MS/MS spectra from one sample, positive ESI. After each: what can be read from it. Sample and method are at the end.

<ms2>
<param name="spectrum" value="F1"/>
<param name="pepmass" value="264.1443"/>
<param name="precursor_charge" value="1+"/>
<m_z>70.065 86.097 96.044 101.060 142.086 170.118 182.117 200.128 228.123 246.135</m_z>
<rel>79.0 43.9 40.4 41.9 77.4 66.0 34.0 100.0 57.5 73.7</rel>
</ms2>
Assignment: Ion C11H22NO6+, likely [M+H]+ of C11H21NO6; structure open. RT = 0.4 min.
Peak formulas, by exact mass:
- 70.065: C4H8N+
- 86.097: C5H12N+
- 96.044: C5H6NO+
- 101.060: C5H9O2+
- 142.086: C7H12NO2+
- 170.118: C9H16NO2+ (loss of C2H6O4)
- 182.117: C10H16NO2+ (loss of CH6O4)
- 200.128: C10H18NO3+ (loss of CH2O2 + H2O)
- 228.123: C11H18NO4+ (loss of 2 H2O)

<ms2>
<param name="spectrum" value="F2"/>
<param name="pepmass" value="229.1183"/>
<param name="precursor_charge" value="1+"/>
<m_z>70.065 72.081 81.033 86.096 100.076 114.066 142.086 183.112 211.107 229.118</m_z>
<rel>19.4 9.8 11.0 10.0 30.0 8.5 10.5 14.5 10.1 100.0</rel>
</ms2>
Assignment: The ion is C10H17N2O4+. RT = 0.4 min.
Peak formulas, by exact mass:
- 70.065: C4H8N+
- 72.081: C4H10N+
- 81.033: C5H5O+
- 86.096: C5H12N+
- 100.076: C5H10NO+
- 142.086: C7H12NO2+ (loss of C3H5NO2)
- 183.112: C9H15N2O2+ (loss of CH2O2)
- 211.107: C10H15N2O3+ (loss of H2O)
- 229.118: C10H17N2O4+ precursor

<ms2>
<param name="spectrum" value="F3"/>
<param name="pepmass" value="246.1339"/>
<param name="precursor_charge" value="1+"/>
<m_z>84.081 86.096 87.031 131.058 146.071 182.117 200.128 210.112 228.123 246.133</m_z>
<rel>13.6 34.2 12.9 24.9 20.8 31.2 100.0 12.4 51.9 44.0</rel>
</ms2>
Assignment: The ion is C11H20NO5+. Likely class: Carboxylic acids and derivatives. RT = 0.4 min.
Peak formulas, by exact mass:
- 84.081: C5H10N+
- 86.096: C5H12N+
- 182.117: C10H16NO2+ (loss of CH2O2 + H2O)
- 200.128: C10H18NO3+ (loss of CH2O2)
- 210.112: C11H16NO3+ (loss of 2 H2O)
- 228.123: C11H18NO4+ (loss of H2O)
- 246.133: C11H20NO5+ precursor

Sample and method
Organism or sample type: Rattus norvegicus
MS platform: Q Exactive
This injection: extract: 50% MeOH; setting: site NY; method: C18 reverse phase, positive mode, Q Exactive; material: cecum
Project: CMI - SEED - Cecum Metabolomics
MassIVE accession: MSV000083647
